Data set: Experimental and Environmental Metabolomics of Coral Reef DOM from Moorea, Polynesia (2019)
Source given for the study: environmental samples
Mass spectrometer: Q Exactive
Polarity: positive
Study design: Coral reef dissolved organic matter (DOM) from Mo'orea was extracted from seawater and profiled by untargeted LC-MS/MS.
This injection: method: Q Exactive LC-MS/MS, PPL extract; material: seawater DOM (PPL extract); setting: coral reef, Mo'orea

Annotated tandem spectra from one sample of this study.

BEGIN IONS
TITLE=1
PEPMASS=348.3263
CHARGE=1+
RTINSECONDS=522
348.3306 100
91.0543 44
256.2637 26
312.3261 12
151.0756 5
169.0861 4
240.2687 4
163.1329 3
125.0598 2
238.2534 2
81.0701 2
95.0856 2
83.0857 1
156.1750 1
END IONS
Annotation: No annotation.

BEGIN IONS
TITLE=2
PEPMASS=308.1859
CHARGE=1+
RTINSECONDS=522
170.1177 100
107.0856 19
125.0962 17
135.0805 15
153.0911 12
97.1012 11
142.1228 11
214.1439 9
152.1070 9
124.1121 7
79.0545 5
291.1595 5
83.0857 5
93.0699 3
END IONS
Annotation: Ion formula C17H26NO4+; adduct and structure open.
Peak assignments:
- 291.1595 C17H23O4+ (NH3 lost)
- 214.1439 C11H20NO3+ (C6H6O lost)
- 170.1177 C9H16NO2+
- 153.0911 C9H13O2+
- 152.1070 C9H14NO+
- 142.1228 C8H16NO+
- 135.0805 C9H11O+
- 125.0962 C8H13O+
- 124.1121 C8H14N+
- 107.0856 C8H11+
- 97.1012 C7H13+
- 83.0857 C6H11+
- 79.0545 C6H7+

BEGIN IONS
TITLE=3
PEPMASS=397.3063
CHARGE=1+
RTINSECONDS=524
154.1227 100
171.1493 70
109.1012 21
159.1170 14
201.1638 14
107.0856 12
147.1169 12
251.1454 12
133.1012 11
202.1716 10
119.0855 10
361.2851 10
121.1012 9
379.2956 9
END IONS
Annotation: C22H41N2O4+; most likely C22H40N2O4 as [M+H]+. No structure assigned.
Structure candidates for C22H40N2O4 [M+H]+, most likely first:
- NC(=O)CC1(CNC(=O)CCCCCCCCCCCC(=O)O)CCCCC1 (in silico), p=11%
- something else, p=89%
Peak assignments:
- 379.2956 C22H39N2O3+ (H2O lost)
- 361.2851 C22H37N2O2+ (2 H2O lost)
- 202.1716 C15H22+•
- 201.1638 C15H21+
- 171.1493 C9H19N2O+
- 159.1170 C12H15+
- 154.1227 C9H16NO+
- 147.1169 C11H15+
- 133.1012 C10H13+
- 121.1012 C9H13+
- 119.0855 C9H11+
- 109.1012 C8H13+
- 107.0856 C8H11+

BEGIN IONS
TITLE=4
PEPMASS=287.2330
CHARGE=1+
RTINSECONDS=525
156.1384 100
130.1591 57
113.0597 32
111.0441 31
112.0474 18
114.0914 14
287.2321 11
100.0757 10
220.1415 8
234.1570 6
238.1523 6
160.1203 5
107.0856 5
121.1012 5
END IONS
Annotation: C15H31N2O3+; most likely C15H30N2O3 as [M+H]+. No structure assigned.
Peak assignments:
- 287.2321 C15H31N2O3+ (precursor)
- 156.1384 C9H18NO+
- 130.1591 C8H20N+
- 121.1012 C9H13+
- 114.0914 C6H12NO+
- 113.0597 C6H9O2+
- 111.0441 C6H7O2+
- 107.0856 C8H11+
- 100.0757 C5H10NO+

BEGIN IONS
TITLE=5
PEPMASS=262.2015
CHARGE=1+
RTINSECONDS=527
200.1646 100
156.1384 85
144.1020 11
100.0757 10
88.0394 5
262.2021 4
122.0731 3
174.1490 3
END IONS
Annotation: Ion formula C13H28NO4+; adduct and structure open. Class: Carboxylic acids and derivatives.
Peak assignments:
- 262.2021 C13H28NO4+ (precursor)
- 200.1646 C11H22NO2+ (C2H6O2 lost)
- 156.1384 C9H18NO+
- 144.1020 C7H14NO2+
- 100.0757 C5H10NO+
- 88.0394 C3H6NO2+

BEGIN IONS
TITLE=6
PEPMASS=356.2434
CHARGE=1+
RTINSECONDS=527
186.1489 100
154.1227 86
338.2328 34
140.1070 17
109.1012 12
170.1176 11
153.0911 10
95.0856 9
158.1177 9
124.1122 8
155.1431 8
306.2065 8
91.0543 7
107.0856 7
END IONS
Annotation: C19H34NO5+; most likely C19H33NO5 as [M+H]+. No structure assigned.
Peak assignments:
- 338.2328 C19H32NO4+ (H2O lost)
- 306.2065 C18H28NO3+ (CH6O2 lost)
- 186.1489 C10H20NO2+
- 170.1176 C9H16NO2+
- 158.1177 C8H16NO2+
- 155.1431 C10H19O+
- 154.1227 C9H16NO+
- 153.0911 C9H13O2+
- 140.1070 C8H14NO+
- 124.1122 C8H14N+
- 109.1012 C8H13+
- 107.0856 C8H11+
- 95.0856 C7H11+
- 91.0543 C7H7+

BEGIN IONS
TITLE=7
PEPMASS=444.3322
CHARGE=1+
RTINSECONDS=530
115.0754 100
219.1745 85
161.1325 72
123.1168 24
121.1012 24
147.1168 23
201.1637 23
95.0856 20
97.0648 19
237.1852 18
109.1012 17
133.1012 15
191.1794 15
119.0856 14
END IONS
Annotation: C24H46NO6+; most likely C24H42O6 as [M+NH4]+. No structure assigned.
Peak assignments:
- 237.1852 C15H25O2+
- 219.1745 C15H23O+
- 201.1637 C15H21+
- 191.1794 C14H23+
- 161.1325 C12H17+
- 147.1168 C11H15+
- 133.1012 C10H13+
- 123.1168 C9H15+
- 121.1012 C9H13+
- 119.0856 C9H11+
- 115.0754 C6H11O2+
- 109.1012 C8H13+
- 97.0648 C6H9O+
- 95.0856 C7H11+

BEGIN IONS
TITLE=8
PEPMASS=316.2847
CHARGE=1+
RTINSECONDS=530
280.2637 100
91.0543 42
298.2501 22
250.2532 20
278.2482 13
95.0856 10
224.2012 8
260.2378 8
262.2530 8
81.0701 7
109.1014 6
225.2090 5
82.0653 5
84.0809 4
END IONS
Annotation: C18H38NO3+; most likely C18H37NO3 as [M+H]+. No structure assigned.
Peak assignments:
- 280.2637 C18H34NO+ (2 H2O lost)
- 262.2530 C18H32N+ (3 H2O lost)
- 250.2532 C17H32N+ (CH6O3 lost)
- 109.1014 C8H13+
- 95.0856 C7H11+
- 91.0543 C7H7+
- 84.0809 C5H10N+
- 82.0653 C5H8N+
- 81.0701 C6H9+

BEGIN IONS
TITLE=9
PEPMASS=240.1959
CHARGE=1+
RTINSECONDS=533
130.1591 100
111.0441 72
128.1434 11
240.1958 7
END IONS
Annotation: C14H26NO2+; most likely C14H25NO2 as [M+H]+. No structure assigned.
Structure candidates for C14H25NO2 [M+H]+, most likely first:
- [5-[(octylamino)methyl]furan-2-yl]methanol, CCCCCCCCNCc1ccc(CO)o1, p=45%
- [5-[(dibutylamino)methyl]furan-2-yl]methanol, CCCCN(CCCC)Cc1ccc(CO)o1, p=24%
- [5-[[bis(2-methylpropyl)amino]methyl]furan-2-yl]methanol, CC(C)CN(Cc1ccc(CO)o1)CC(C)C, p=4%
- something else, p=27%
Peak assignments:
- 240.1958 C14H26NO2+ (precursor)
- 130.1591 C8H20N+
- 128.1434 C8H18N+
- 111.0441 C6H7O2+

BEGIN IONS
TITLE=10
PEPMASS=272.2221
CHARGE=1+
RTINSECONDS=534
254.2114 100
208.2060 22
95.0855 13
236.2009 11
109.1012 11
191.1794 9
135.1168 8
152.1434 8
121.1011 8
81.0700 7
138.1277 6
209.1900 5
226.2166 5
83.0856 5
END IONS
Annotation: C15H30NO3+; most likely C15H29NO3 as [M+H]+. No structure assigned.
Structure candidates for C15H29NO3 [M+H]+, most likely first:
- 15-amino-15-oxopentadecanoic acid, NC(=O)CCCCCCCCCCCCCC(=O)O (in silico), p=16%
- something else, p=84%
Peak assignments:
- 254.2114 C15H28NO2+ (H2O lost)
- 236.2009 C15H26NO+ (2 H2O lost)
- 226.2166 C14H28NO+ (CH2O2 lost)
- 209.1900 C14H25O+ (CH5NO2 lost)
- 208.2060 C14H26N+ (CH2O2 + H2O lost)
- 191.1794 C14H23+ (CH7NO3 lost)
- 152.1434 C10H18N+
- 138.1277 C9H16N+
- 135.1168 C10H15+
- 121.1011 C9H13+
- 109.1012 C8H13+
- 95.0855 C7H11+
- 83.0856 C6H11+
- 81.0700 C6H9+

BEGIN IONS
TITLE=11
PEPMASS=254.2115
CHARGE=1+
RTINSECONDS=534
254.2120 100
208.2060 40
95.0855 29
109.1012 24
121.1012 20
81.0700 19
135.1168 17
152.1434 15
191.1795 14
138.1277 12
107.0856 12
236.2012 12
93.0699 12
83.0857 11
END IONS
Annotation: Ion formula C15H28NO2+; adduct and structure open.
Peak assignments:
- 254.2120 C15H28NO2+ (precursor)
- 236.2012 C15H26NO+ (H2O lost)
- 208.2060 C14H26N+ (CH2O2 lost)
- 191.1795 C14H23+ (CH5NO2 lost)
- 152.1434 C10H18N+
- 138.1277 C9H16N+
- 135.1168 C10H15+
- 121.1012 C9H13+
- 109.1012 C8H13+
- 107.0856 C8H11+
- 95.0855 C7H11+
- 93.0699 C7H9+
- 83.0857 C6H11+
- 81.0700 C6H9+

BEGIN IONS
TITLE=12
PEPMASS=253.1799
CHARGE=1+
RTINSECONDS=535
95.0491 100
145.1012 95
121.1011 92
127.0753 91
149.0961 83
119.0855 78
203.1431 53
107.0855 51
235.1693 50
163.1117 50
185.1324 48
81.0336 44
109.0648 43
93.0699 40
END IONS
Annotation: Level 3: related to the [M+H-H2O]+ ion of Dihydroartemisinin, CC1CCC2C(C)C(O)OC3OC4(C)CCC1C32OO4, with +H2 -O (-13.9793 Da). (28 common, 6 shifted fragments) That gives C15H25O3+. The formula is firmer than the structure.
Peak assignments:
- 235.1693 C15H23O2+ (H2O lost)
- 203.1431 C14H19O+ (CH6O2 lost)
- 185.1324 C14H17+ (CH8O3 lost)
- 163.1117 C11H15O+ (C4H10O2 lost)
- 149.0961 C10H13O+
- 121.1011 C9H13+
- 119.0855 C9H11+
- 109.0648 C7H9O+
- 107.0855 C8H11+
- 95.0491 C6H7O+
- 93.0699 C7H9+

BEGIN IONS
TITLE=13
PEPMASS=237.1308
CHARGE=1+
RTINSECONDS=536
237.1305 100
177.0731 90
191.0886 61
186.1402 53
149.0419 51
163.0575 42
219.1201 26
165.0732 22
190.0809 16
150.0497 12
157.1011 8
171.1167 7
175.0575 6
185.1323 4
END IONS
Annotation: Ion formula C14H21OS+; adduct and structure open.
Peak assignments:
- 237.1305 C14H21OS+ (precursor)
- 219.1201 C14H19S+ (H2O lost)
- 191.0886 C12H15S+ (C2H6O lost)
- 190.0809 C12H14S+•
- 186.1402 C14H18+•
- 185.1323 C14H17+ (H4OS lost)
- 177.0731 C11H13S+ (C3H8O lost)
- 175.0575 C11H11S+ (C3H10O lost)
- 171.1167 C13H15+ (CH6OS lost)
- 165.0732 C10H13S+ (C4H8O lost)
- 163.0575 C10H11S+ (C4H10O lost)
- 157.1011 C12H13+ (C2H8OS lost)
- 150.0497 C9H10S+•
- 149.0419 C9H9S+ (C5H12O lost)

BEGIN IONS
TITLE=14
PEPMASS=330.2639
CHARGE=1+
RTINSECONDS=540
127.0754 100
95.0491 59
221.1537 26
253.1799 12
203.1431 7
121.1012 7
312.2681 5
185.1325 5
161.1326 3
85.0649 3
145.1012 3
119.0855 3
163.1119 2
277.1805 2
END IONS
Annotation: C18H36NO4+; most likely C18H32O4 as [M+NH4]+. No structure assigned.
Peak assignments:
- 253.1799 C15H25O3+ (C3H11NO lost)
- 127.0754 C7H11O2+
- 121.1012 C9H13+
- 95.0491 C6H7O+

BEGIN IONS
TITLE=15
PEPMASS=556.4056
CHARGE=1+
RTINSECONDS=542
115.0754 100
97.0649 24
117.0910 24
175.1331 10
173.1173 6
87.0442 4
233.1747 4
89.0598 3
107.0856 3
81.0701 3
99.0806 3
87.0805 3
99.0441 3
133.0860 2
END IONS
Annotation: C27H58NO10+; most likely C27H54O10 as [M+NH4]+. No structure assigned.
Peak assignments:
- 175.1331 C9H19O3+
- 173.1173 C9H17O3+
- 117.0910 C6H13O2+
- 115.0754 C6H11O2+
- 97.0649 C6H9O+

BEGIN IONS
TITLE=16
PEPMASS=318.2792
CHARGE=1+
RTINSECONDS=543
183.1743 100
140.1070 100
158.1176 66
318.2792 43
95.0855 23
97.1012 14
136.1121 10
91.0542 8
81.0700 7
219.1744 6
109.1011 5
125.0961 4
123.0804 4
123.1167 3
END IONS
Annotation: Ion formula C21H36NO+; adduct and structure open.
Peak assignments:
- 318.2792 C21H36NO+ (precursor)
- 219.1744 C15H23O+ (C6H13N lost)
- 183.1743 C12H23O+
- 140.1070 C8H14NO+
- 136.1121 C9H14N+
- 125.0961 C8H13O+
- 109.1011 C8H13+
- 97.1012 C7H13+
- 95.0855 C7H11+
- 91.0542 C7H7+
- 81.0700 C6H9+

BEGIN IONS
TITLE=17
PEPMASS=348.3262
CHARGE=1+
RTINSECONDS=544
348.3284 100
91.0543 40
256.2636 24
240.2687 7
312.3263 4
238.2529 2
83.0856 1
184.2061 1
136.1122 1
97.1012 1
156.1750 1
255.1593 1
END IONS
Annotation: Unassigned.

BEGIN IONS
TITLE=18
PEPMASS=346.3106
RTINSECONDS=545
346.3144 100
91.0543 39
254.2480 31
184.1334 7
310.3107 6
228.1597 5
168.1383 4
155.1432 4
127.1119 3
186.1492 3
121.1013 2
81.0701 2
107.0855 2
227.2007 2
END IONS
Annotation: No annotation.

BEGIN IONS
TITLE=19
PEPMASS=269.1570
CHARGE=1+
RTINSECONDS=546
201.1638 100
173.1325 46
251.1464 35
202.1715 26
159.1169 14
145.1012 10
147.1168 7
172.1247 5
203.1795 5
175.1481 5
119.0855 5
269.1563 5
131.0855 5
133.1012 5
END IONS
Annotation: Best ion formula, uncertain: C15H25O2S+.
Peak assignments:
- 269.1563 C15H25O2S+ (precursor)
- 251.1464 C15H23OS+ (H2O lost)
- 203.1795 C15H23+ (H2O2S lost)
- 202.1715 C15H22+•
- 201.1638 C15H21+ (H4O2S lost)
- 175.1481 C13H19+ (C2H6O2S lost)
- 173.1325 C13H17+ (C2H8O2S lost)
- 159.1169 C12H15+
- 147.1168 C11H15+
- 145.1012 C11H13+
- 133.1012 C10H13+
- 131.0855 C10H11+
- 119.0855 C9H11+

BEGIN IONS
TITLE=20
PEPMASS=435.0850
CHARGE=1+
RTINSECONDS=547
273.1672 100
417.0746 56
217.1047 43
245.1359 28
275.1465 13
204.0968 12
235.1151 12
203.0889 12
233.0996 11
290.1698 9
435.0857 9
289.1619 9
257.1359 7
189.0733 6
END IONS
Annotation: Unknown.
